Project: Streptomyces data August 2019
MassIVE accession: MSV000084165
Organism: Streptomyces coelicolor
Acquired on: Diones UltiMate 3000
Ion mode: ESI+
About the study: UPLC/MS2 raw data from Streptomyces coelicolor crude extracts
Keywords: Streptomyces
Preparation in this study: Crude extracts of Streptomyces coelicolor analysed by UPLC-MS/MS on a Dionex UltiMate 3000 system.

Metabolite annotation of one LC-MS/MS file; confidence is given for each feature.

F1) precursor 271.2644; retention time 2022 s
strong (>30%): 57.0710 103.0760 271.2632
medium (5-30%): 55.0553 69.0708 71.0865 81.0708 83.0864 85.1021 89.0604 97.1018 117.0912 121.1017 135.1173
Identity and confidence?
Assigned ions: 103.0760 C5H11O2+, 71.0865 C5H11+, 57.0710 C4H9+. Ion C17H35O2+, likely [M+H]+ of C17H34O2; structure open. Likely class: Fatty Acyls. (p = 0.99).
Possible structures for C17H34O2 [M+H]+ (probability): Methyl hexadecanoate, CCCCCCCCCCCCCCCC(=O)OC: 0.38; not listed: 0.62

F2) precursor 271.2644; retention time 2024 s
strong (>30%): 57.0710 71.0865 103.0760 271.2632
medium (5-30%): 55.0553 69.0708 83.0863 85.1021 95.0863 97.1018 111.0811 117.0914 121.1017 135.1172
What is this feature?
Assigned ions: 103.0760 C5H11O2+, 57.0710 C4H9+. Ion C17H35O2+, likely [M+H]+ of C17H34O2; structure open. Likely class: Fatty Acyls. (p = 0.99).
Possible structures for C17H34O2 [M+H]+ (probability): Methyl hexadecanoate, CCCCCCCCCCCCCCCC(=O)OC: 0.38; not listed: 0.62

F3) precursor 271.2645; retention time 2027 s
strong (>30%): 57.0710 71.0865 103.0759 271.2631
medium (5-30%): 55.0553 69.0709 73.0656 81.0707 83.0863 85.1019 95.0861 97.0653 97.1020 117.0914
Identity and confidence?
Assigned ions: 103.0759 C5H11O2+, 71.0865 C5H11+, 57.0710 C4H9+. Ion C17H35O2+, likely [M+H]+ of C17H34O2; structure open. Likely class: Fatty Acyls. (p = 0.99).
Possible structures for C17H34O2 [M+H]+ (probability): Methyl hexadecanoate, CCCCCCCCCCCCCCCC(=O)OC: 0.38; not listed: 0.62

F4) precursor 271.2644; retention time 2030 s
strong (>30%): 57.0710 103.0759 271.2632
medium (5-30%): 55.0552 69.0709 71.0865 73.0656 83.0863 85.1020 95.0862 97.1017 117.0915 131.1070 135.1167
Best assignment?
Main product ions: 103.0759 C5H11O2+, 71.0865 C5H11+, 57.0710 C4H9+. Ion C17H35O2+, likely [M+H]+ of C17H34O2; structure open. Likely class: Fatty Acyls. (p = 0.99).
Possible structures for C17H34O2 [M+H]+ (probability): Methyl hexadecanoate, CCCCCCCCCCCCCCCC(=O)OC: 0.38; not listed: 0.62

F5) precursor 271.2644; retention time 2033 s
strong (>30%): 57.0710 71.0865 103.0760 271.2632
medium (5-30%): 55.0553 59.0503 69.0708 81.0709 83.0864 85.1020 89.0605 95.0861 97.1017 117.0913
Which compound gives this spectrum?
Main product ions: 103.0760 C5H11O2+, 57.0710 C4H9+. Ion C17H35O2+, likely [M+H]+ of C17H34O2; structure open. Likely class: Fatty Acyls. (p = 0.99).
Possible structures for C17H34O2 [M+H]+ (probability): Methyl hexadecanoate, CCCCCCCCCCCCCCCC(=O)OC: 0.38; not listed: 0.62

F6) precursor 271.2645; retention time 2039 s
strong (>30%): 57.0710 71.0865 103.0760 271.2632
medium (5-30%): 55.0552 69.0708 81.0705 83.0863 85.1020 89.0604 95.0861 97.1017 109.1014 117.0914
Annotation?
Peaks explained: 103.0760 C5H11O2+, 71.0865 C5H11+, 57.0710 C4H9+. Ion C17H35O2+, likely [M+H]+ of C17H34O2; structure open. Likely class: Fatty Acyls. (p = 0.99).
Possible structures for C17H34O2 [M+H]+ (probability): Methyl hexadecanoate, CCCCCCCCCCCCCCCC(=O)OC: 0.38; not listed: 0.62

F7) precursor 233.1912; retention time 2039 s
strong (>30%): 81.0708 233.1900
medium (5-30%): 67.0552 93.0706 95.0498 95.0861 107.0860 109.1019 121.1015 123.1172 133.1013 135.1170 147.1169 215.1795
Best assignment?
Assigned ions: 121.1015 C9H13+, 109.1019 C8H13+, 95.0861 C7H11+, 81.0708 C6H9+. Ion formula C16H25O+; adduct and structure open. (p = 1.00)

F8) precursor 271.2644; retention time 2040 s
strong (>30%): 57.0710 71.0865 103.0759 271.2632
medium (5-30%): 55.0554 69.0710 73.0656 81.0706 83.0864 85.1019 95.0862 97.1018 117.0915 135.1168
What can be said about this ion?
Assigned ions: 117.0915 C6H13O2+, 103.0759 C5H11O2+, 85.1019 C6H13+, 71.0865 C5H11+, 69.0710 C5H9+, 57.0710 C4H9+. Ion C17H35O2+, likely [M+H]+ of C17H34O2; structure open. Likely class: Fatty Acyls. (p = 0.99).
Possible structures for C17H34O2 [M+H]+ (probability): Methyl hexadecanoate, CCCCCCCCCCCCCCCC(=O)OC: 0.38; not listed: 0.62
